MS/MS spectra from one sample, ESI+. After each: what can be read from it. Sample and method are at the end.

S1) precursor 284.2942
57.0706(18) <C4H9+>, 81.0704(10) <C6H9+>, 83.0858(6) <C6H11+>, 89.0598(7), 95.0859(9) <C7H11+ (C11H27NO lost)>, 99.0807(55) <C6H11O+ (C12H27N lost)>, 109.1011(8) <C8H13+ (C10H25NO lost)>, 119.0493(18), 128.1431(9) <C8H18N+ (C10H20O lost)>, 186.2213(45) <C12H28N+ (C6H10O lost)>
195.1379(22), 198.2211(37) <C13H28N+ (C5H10O lost)>, 233.8995(8), 284.2943(100) <C18H38NO+ (precursor)>
Assignment: Likely formula C18H37NO ([M+H]+, ion C18H38NO+). (p = 0.92). RT 43.6 min.

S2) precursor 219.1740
161.1319(1) <C12H17+ (C3H6O lost)>, 203.1427(11) <C14H19O+ (CH4 lost)>, 204.1459(2), 219.1739(100) <C15H23O+ (precursor)>
Assignment: Composition C15H23O+; not identified further. Possibly formed in the source. (p = 0.98). RT 43.6 min.

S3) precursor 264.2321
57.0705(6) <C4H9+>, 69.0341(7) <C4H5O+ (C13H25N lost)>, 81.0704(6) <C6H9+ (C11H21NO lost)>, 93.0700(7) <C7H9+ (C10H21NO lost)>, 101.9500(16), 107.0856(5) <C8H11+ (C9H19NO lost)>, 119.0490(26) <C8H7O+ (C9H23N lost)>, 121.1014(6) <C9H13+ (C8H17NO lost)>, 142.9760(11), 146.0710(5)
160.9869(18), 195.0920(5), 219.1739(100) <C15H23O+ (C2H7N lost)>, 220.1773(16)
Assignment: Composition C17H30NO+; not identified further. Likely class: Benzene and substituted derivatives. (p = 0.92). RT 43.5 min.

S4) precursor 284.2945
57.0706(16) <C4H9+>, 67.0547(5) <C5H7+>, 81.0704(7) <C6H9+>, 89.0601(10), 95.0857(10) <C7H11+ (C11H27NO lost)>, 99.0807(52) <C6H11O+ (C12H27N lost)>, 119.0493(12), 128.1431(8) <C8H18N+ (C10H20O lost)>, 186.2215(47) <C12H28N+ (C6H10O lost)>, 195.1372(8)
197.0719(7), 198.2213(32) <C13H28N+ (C5H10O lost)>, 227.0827(22), 284.2941(100) <C18H38NO+ (precursor)>
Assignment: Likely formula C18H37NO ([M+H]+, ion C18H38NO+). (p = 0.91). RT 43.3 min.

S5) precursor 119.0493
53.0393(8) <C4H5+ (C4H2O lost)>, 58.0657(5), 59.0736(4), 65.0392(15) <C5H5+ (C3H2O lost)>, 67.0548(6), 72.0449(9), 91.0545(100) <C7H7+ (CO lost)>, 92.0578(7), 95.0494(8), 97.0079(4)
100.1123(4), 109.0649(20), 117.0699(4), 119.0491(97) <C8H7O+ (precursor)>
Assignment: Composition C8H7O+; not identified further. (p = 1.00). RT 43.3 min.

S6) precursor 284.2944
57.0706(14) <C4H9+>, 81.0705(10) <C6H9+>, 89.0602(9), 95.0859(12) <C7H11+ (C11H27NO lost)>, 99.0807(51) <C6H11O+ (C12H27N lost)>, 109.1012(7) <C8H13+ (C10H25NO lost)>, 119.0490(9), 121.1012(10) <C9H13+ (C9H25NO lost)>, 128.1431(8) <C8H18N+ (C10H20O lost)>, 133.1012(8)
173.1322(8), 186.2215(42) <C12H28N+ (C6H10O lost)>, 198.2215(31) <C13H28N+ (C5H10O lost)>, 284.2944(100) <C18H38NO+ (precursor)>
Assignment: Likely formula C18H37NO ([M+H]+, ion C18H38NO+). (p = 0.92). RT 43.8 min.

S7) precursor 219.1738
161.1323(1) <C12H17+ (C3H6O lost)>, 203.1427(12) <C14H19O+ (CH4 lost)>, 204.1461(2), 219.1739(100) <C15H23O+ (precursor)>
Assignment: Composition C15H23O+; not identified further. (p = 0.93). RT 43.7 min.

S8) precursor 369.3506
81.0703(34) <C6H9+>, 95.0858(31) <C7H11+>, 105.0700(100) <C8H9+>, 109.1013(33) <C8H13+>, 116.1070(38), 123.1168(36) <C9H15+>, 135.1166(29) <C10H15+>, 147.1164(51) <C11H15+>, 161.1321(40) <C12H17+>, 175.1478(21) <C13H19+ (C14H26 lost)>
268.2627(38), 328.0696(26), 340.3199(28), 369.3508(48) <C27H45+ (precursor)>
Assignment: Composition C27H45+; not identified further. Likely class: Steroids and steroid derivatives. (p = 1.00). RT 43.7 min.
Possible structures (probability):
  0.05 Cholesterol, CC(C)CCCC(C)C1CCC2C3CC=C4CC(O)CCC4(C)C3CCC12C as [M+H-H2O]+
  0.04 CC(C)CCCC(C)C1CCC2C3CCC4CC(O)CC(O)C4(C)C3CCC12C as [M+H-2H2O]+
  0.04 5-beta-cholestan-3-beta,6-beta-diol, CC(C)CCCC(C)C1CCC2C3CC(O)C4CC(O)CCC4(C)C3CCC12C as [M+H-2H2O]+
  0.87 none of these

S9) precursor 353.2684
67.0548(65) <C5H7+>, 81.0703(100) <C6H9+>, 93.0702(39) <C7H9+>, 95.0858(86) <C7H11+>, 107.0857(44) <C8H11+>, 109.1014(58) <C8H13+>, 121.1012(53) <C9H13+>, 123.1168(43) <C9H15+>, 135.1168(46) <C10H15+>, 149.1324(38) <C11H17+>
219.1739(45) <C15H23O+ (C6H14O3 lost)>, 234.1849(47), 253.1584(42), 261.2208(85) <C18H29O+ (C3H8O3 lost)>
Assignment: Lipid MG 18:3 (C21H36O4, [M+H]+); chains and positions are not fixed. (p = 0.91). RT 43.9 min.

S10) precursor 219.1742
121.1009(1) <C9H13+ (C6H10O lost)>, 161.1323(1) <C12H17+ (C3H6O lost)>, 203.1426(10) <C14H19O+ (CH4 lost)>, 204.1459(2), 219.1739(100) <C15H23O+ (precursor)>
Assignment: Composition C15H23O+; not identified further. Possibly formed in the source. (p = 1.00). RT 43.2 min.

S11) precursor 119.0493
53.0393(9) <C4H5+ (C4H2O lost)>, 58.0658(3), 59.0736(3), 65.0392(15) <C5H5+ (C3H2O lost)>, 67.0548(7), 72.0449(5), 91.0546(88) <C7H7+ (CO lost)>, 92.0579(7), 95.0494(8), 109.0649(23)
117.0699(4), 119.0492(100) <C8H7O+ (precursor)>
Assignment: Composition C8H7O+; not identified further. Possibly formed in the source. (p = 1.00). RT 43.5 min.

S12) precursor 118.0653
53.0393(21) <C4H5+ (C4H3N lost)>, 56.9655(5), 58.0658(5), 59.0736(6), 65.0392(12) <C5H5+ (C3H3N lost)>, 67.0549(5), 72.0449(19), 91.0546(100) <C7H7+ (HCN lost)>, 92.9993(9), 95.0494(17)
100.1123(5), 105.0449(5), 109.0649(21), 118.0650(39) <C8H8N+ (precursor)>
Assignment: Composition C8H8N+; not identified further. (p = 0.90). RT 43.8 min.

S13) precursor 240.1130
89.0602(21), 94.0654(78) <C6H8N+ (C8H6N2O lost)>, 98.9756(23), 119.0491(75) <C8H7O+ (C6H7N3 lost)>, 119.0602(93) <C7H7N2+ (C7H7NO lost)>, 120.0523(25), 122.0601(37) <C7H8NO+ (C7H6N2 lost)>, 147.0550(20) <C8H7N2O+ (C6H7N lost)>, 176.9588(27), 195.0914(100) <C13H11N2+ (CH3NO lost)>
200.2006(37), 200.2369(57), 223.0863(37) <C14H11N2O+ (NH3 lost)>, 240.1128(63) <C14H14N3O+ (precursor)>
Assignment: Likely formula C14H13N3O ([M+H]+, ion C14H14N3O+). (p = 0.92). RT 43.5 min.

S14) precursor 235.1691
55.0549(3), 57.0706(19) <C4H9+ (C11H14O2 lost)>, 119.0492(77) <C8H7O+ (C7H16O lost)>, 179.1064(24) <C11H15O2+ (C4H8 lost)>, 180.1100(3), 235.1687(100) <C15H23O2+ (precursor)>
Assignment: Likely formula C15H22O2 ([M+H]+, ion C15H23O2+). (p = 0.94). RT 43.9 min.

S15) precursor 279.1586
57.0706(20) <C4H9+>, 67.0548(4), 81.0703(7) <C6H9+ (C10H14O4 lost)>, 95.0858(7) <C7H11+ (C9H12O4 lost)>, 109.1014(5) <C8H13+ (C8H10O4 lost)>, 149.0231(100) <C8H5O3+ (C8H18O lost)>, 150.0265(9), 174.9004(12), 192.9108(16), 210.9212(8)
215.9269(5), 219.1742(22), 220.1778(4), 249.0907(9)
Assignment: Likely formula C16H22O4 ([M+H]+, ion C16H23O4+). Likely class: Benzene and substituted derivatives. (p = 0.98). RT 43.7 min.
Possible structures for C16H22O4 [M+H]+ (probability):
  0.18 Dibutyl phthalate, CCCCOC(=O)c1ccccc1C(=O)OCCCC
  0.06 Diisobutyl phthalate, CC(C)COC(=O)c1ccccc1C(=O)OCC(C)C
  0.03 MEHP, CCCCC(CC)COC(=O)c1ccccc1C(=O)O
  0.73 none of these

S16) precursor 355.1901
73.0475(16), 81.0702(21) <C6H9+>, 91.0581(15), 93.0701(13) <C7H9+>, 105.0701(19) <C8H9+>, 107.0856(14) <C8H11+>, 119.0492(19) <C8H7O+>, 157.0646(61) <C11H9O+ (C11H18O3 lost)>, 159.0804(17) <C11H11O+ (C11H16O3 lost)>, 219.1740(100) <C15H23O+ (C7H4O3 lost)>
220.1772(20), 253.1583(90) <C18H21O+ (C4H6O3 lost)>, 254.1617(21), 267.9286(16)
Assignment: Likely formula C22H26O4 ([M+H]+, ion C22H27O4+). (p = 0.93). RT 43.2 min.
Possible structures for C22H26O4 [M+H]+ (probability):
  0.13 CC(=O)Oc1ccc2c(c1)C=CC1C2CCC2(C)C(OC(C)=O)CCC12 (in silico)
  0.87 none of these

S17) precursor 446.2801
85.0289(17) <C4H5O2+>, 105.0702(21) <C8H9+>, 119.0855(16) <C9H11+>, 178.1223(37) <C11H16NO+>, 179.1065(16) <C11H15O2+>, 195.0913(25) <C13H11N2+>, 212.1177(45) <C13H14N3+>, 233.1529(17), 372.2072(15) <C24H26N3O+ (C4H10O lost)>, 391.1052(17)
428.2689(100) <C28H34N3O+ (H2O lost)>, 429.2721(36), 444.2637(28), 446.2785(28) <C28H36N3O2+ (precursor)>
Assignment: Composition C28H36N3O2+; not identified further. (p = 0.98). RT 43.3 min.

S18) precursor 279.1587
57.0706(19) <C4H9+>, 67.0548(5) <C5H7+>, 81.0703(10) <C6H9+ (C10H14O4 lost)>, 95.0858(11) <C7H11+ (C9H12O4 lost)>, 109.1012(8) <C8H13+ (C8H10O4 lost)>, 121.1012(5) <C9H13+ (C7H10O4 lost)>, 149.0231(100) <C8H5O3+ (C8H18O lost)>, 150.0263(8), 161.0121(5), 174.9002(9)
192.9108(16), 210.9211(7), 219.1740(24), 249.0906(10)
Assignment: Likely formula C16H22O4 ([M+H]+, ion C16H23O4+). Likely class: Benzene and substituted derivatives. (p = 0.98). RT 43.5 min.
Possible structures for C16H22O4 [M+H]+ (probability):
  0.18 Dibutyl phthalate, CCCCOC(=O)c1ccccc1C(=O)OCCCC
  0.06 Diisobutyl phthalate, CC(C)COC(=O)c1ccccc1C(=O)OCC(C)C
  0.03 MEHP, CCCCC(CC)COC(=O)c1ccccc1C(=O)O
  0.73 none of these

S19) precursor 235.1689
55.0549(2) <C4H7+ (C11H16O2 lost)>, 57.0705(17) <C4H9+ (C11H14O2 lost)>, 83.0496(2), 93.0699(2), 95.0859(2), 119.0491(59) <C8H7O+ (C7H16O lost)>, 121.1010(2), 179.1062(25) <C11H15O2+ (C4H8 lost)>, 180.1101(3), 195.0898(3)
235.1686(100) <C15H23O2+ (precursor)>
Assignment: Likely formula C15H22O2 ([M+H]+, ion C15H23O2+). (p = 0.93). RT 43.7 min.

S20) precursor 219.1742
121.1011(1) <C9H13+ (C6H10O lost)>, 161.1321(1) <C12H17+ (C3H6O lost)>, 203.1426(11) <C14H19O+ (CH4 lost)>, 204.1460(2), 219.1738(100) <C15H23O+ (precursor)>
Assignment: Composition C15H23O+; not identified further. Possibly formed in the source. (p = 1.00). RT 43.4 min.

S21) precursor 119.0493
53.0393(32) <C4H5+ (C4H2O lost)>, 58.0658(6), 59.0736(5), 65.0392(14) <C5H5+ (C3H2O lost)>, 67.0548(6), 72.0449(12), 91.0546(100) <C7H7+ (CO lost)>, 92.0496(5), 92.0578(7), 95.0494(20)
105.0449(7), 109.0650(19), 117.0700(5), 119.0489(85) <C8H7O+ (precursor)>
Assignment: Composition C8H7O+; not identified further. Possibly formed in the source. (p = 0.96). RT 43.7 min.

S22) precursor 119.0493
53.0393(20) <C4H5+ (C4H2O lost)>, 58.0658(5), 59.0737(6), 65.0392(14) <C5H5+ (C3H2O lost)>, 67.0549(5), 72.0450(9), 91.0546(100) <C7H7+ (CO lost)>, 92.0497(4), 92.0578(8), 95.0495(15)
105.0448(4), 109.0649(20), 117.0698(5), 119.0490(100) <C8H7O+ (precursor)>
Assignment: Composition C8H7O+; not identified further. (p = 1.00). RT 43.9 min.

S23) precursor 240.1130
57.0705(21) <C4H9+ (C10H5N3O lost)>, 89.0601(23), 94.0654(74) <C6H8N+ (C8H6N2O lost)>, 119.0491(45) <C8H7O+ (C6H7N3 lost)>, 119.0602(96) <C7H7N2+ (C7H7NO lost)>, 122.0600(40) <C7H8NO+ (C7H6N2 lost)>, 147.0547(19) <C8H7N2O+ (C6H7N lost)>, 176.9587(23), 195.0914(100) <C13H11N2+ (CH3NO lost)>, 196.0956(18)
200.2007(34), 200.2369(53), 223.0859(35) <C14H11N2O+ (NH3 lost)>, 240.1127(62) <C14H14N3O+ (precursor)>
Assignment: Likely formula C14H13N3O ([M+H]+, ion C14H14N3O+). (p = 0.93). RT 43.3 min.

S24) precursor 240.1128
57.0706(22) <C4H9+ (C10H5N3O lost)>, 89.0601(18), 94.0655(57) <C6H8N+ (C8H6N2O lost)>, 98.9757(30), 119.0490(100) <C8H7O+ (C6H7N3 lost)>, 119.0602(59) <C7H7N2+ (C7H7NO lost)>, 120.0525(29), 122.0602(24) <C7H8NO+ (C7H6N2 lost)>, 176.9591(26), 195.0914(73) <C13H11N2+ (CH3NO lost)>
200.2007(41), 200.2370(51), 223.0857(20), 240.1125(40) <C14H14N3O+ (precursor)>
Assignment: Likely formula C14H13N3O ([M+H]+, ion C14H14N3O+). (p = 0.91). RT 43.7 min.

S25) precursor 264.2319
79.0547(10) <C6H7+ (C11H23NO lost)>, 81.0703(12) <C6H9+ (C11H21NO lost)>, 93.0703(15) <C7H9+ (C10H21NO lost)>, 95.0858(10) <C7H11+ (C10H19NO lost)>, 97.0652(9) <C6H9O+ (C11H21N lost)>, 101.9501(23), 107.0857(14) <C8H11+ (C9H19NO lost)>, 119.0491(28) <C8H7O+ (C9H23N lost)>, 121.1011(17) <C9H13+ (C8H17NO lost)>, 142.9763(15)
160.9868(26), 167.9934(48), 219.1740(100) <C15H23O+ (C2H7N lost)>, 220.1770(17)
Assignment: Composition C17H30NO+; not identified further. Likely class: Benzene and substituted derivatives. (p = 0.92). RT 43.8 min.

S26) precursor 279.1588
57.0706(24) <C4H9+>, 67.0548(7) <C5H7+>, 69.0704(7) <C5H9+>, 81.0703(11) <C6H9+ (C10H14O4 lost)>, 95.0857(12) <C7H11+ (C9H12O4 lost)>, 109.1014(8) <C8H13+ (C8H10O4 lost)>, 149.0231(100) <C8H5O3+ (C8H18O lost)>, 150.0265(10), 174.9004(11), 192.9108(20)
210.9215(7), 219.1740(24), 249.0908(8), 263.1642(7)
Assignment: Likely formula C16H22O4 ([M+H]+, ion C16H23O4+). (p = 0.98). RT 44.0 min.
Possible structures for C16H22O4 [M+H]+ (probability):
  0.18 Dibutyl phthalate, CCCCOC(=O)c1ccccc1C(=O)OCCCC
  0.06 Diisobutyl phthalate, CC(C)COC(=O)c1ccccc1C(=O)OCC(C)C
  0.03 MEHP, CCCCC(CC)COC(=O)c1ccccc1C(=O)O
  0.73 none of these

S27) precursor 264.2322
57.0705(8) <C4H9+>, 69.0341(7) <C4H5O+ (C13H25N lost)>, 81.0704(7) <C6H9+ (C11H21NO lost)>, 83.0495(6) <C5H7O+ (C12H23N lost)>, 95.0856(9) <C7H11+ (C10H19NO lost)>, 101.9501(24), 111.0440(7), 119.0491(27) <C8H7O+ (C9H23N lost)>, 119.9603(8), 121.1014(7) <C9H13+ (C8H17NO lost)>
142.9762(19), 160.9867(27), 219.1739(100) <C15H23O+ (C2H7N lost)>, 220.1774(16)
Assignment: Composition C17H30NO+; not identified further. (p = 0.92). RT 43.6 min.

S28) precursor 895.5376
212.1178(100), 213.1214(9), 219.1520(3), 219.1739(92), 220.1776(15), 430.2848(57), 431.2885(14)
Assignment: Not annotated. RT 43.6 min.

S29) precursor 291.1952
55.0549(39) <C4H7+>, 57.0705(53) <C4H9+>, 71.0860(38) <C5H11+>, 81.0704(85) <C6H9+>, 85.1016(38) <C6H13+>, 89.0600(100), 98.9845(50), 119.0857(84) <C9H11+ (C9H16O3 lost)>, 145.1010(44) <C11H13+ (C7H14O3 lost)>, 147.0803(49) <C10H11O+ (C8H16O2 lost)>
219.1740(38) <C15H23O+ (C3H4O2 lost)>, 249.1474(35), 273.1853(43) <C18H25O2+ (H2O lost)>, 291.1951(100) <C18H27O3+ (precursor)>
Assignment: Likely formula C18H26O3 ([M+H]+, ion C18H27O3+). (p = 0.84). RT 43.9 min.

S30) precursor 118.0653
53.0393(32) <C4H5+ (C4H3N lost)>, 56.9655(5), 58.0658(5), 59.0736(6), 65.0392(12) <C5H5+ (C3H3N lost)>, 67.0548(5), 72.0449(19), 91.0546(100) <C7H7+ (HCN lost)>, 92.0498(6) <C6H6N+ (C2H2 lost)>, 92.9993(8)
95.0494(26), 105.0449(8), 109.0650(22), 118.0651(51) <C8H8N+ (precursor)>
Assignment: Composition C8H8N+; not identified further. (p = 0.90). RT 43.6 min.

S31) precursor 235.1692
55.0549(3), 57.0705(18) <C4H9+ (C11H14O2 lost)>, 93.0702(3), 112.9910(2), 119.0491(73) <C8H7O+ (C7H16O lost)>, 131.0019(3), 149.0120(3), 150.0801(4), 179.1063(25) <C11H15O2+ (C4H8 lost)>, 180.1100(4)
185.1008(3), 191.1430(2), 221.1532(3), 235.1686(100) <C15H23O2+ (precursor)>
Assignment: Likely formula C15H22O2 ([M+H]+, ion C15H23O2+). (p = 0.92). RT 43.5 min.

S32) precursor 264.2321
57.0707(8) <C4H9+>, 69.0339(5) <C4H5O+ (C13H25N lost)>, 81.0705(8) <C6H9+ (C11H21NO lost)>, 101.9501(18), 109.1013(5) <C8H13+ (C9H17NO lost)>, 119.0490(21) <C8H7O+ (C9H23N lost)>, 119.9602(5), 121.1014(5) <C9H13+ (C8H17NO lost)>, 142.9764(12), 160.9866(17)
195.0918(5), 219.1739(100) <C15H23O+ (C2H7N lost)>, 220.1774(21), 264.2321(6) <C17H30NO+ (precursor)>
Assignment: Composition C17H30NO+; not identified further. (p = 0.92). RT 43.3 min.

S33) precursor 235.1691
55.0550(2) <C4H7+ (C11H16O2 lost)>, 57.0706(19) <C4H9+ (C11H14O2 lost)>, 69.0704(2) <C5H9+ (C10H14O2 lost)>, 81.0702(2) <C6H9+ (C9H14O2 lost)>, 95.0858(3) <C7H11+ (C8H12O2 lost)>, 107.0857(2), 119.0491(52) <C8H7O+ (C7H16O lost)>, 121.1011(2) <C9H13+ (C6H10O2 lost)>, 131.0013(2), 149.0117(2)
179.1063(24) <C11H15O2+ (C4H8 lost)>, 180.1097(3), 221.1532(4) <C14H21O2+ (CH2 lost)>, 235.1686(100) <C15H23O2+ (precursor)>
Assignment: Likely formula C15H22O2 ([M+H]+, ion C15H23O2+). (p = 0.92). RT 43.3 min.

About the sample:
Organism or sample type: Nelumbo nucifera
Acquired on: Q Exactive
Study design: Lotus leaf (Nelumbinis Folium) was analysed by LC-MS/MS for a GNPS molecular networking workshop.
Sample metadata: method: Q Exactive; material: leaf
Data set: Workshop molecular network
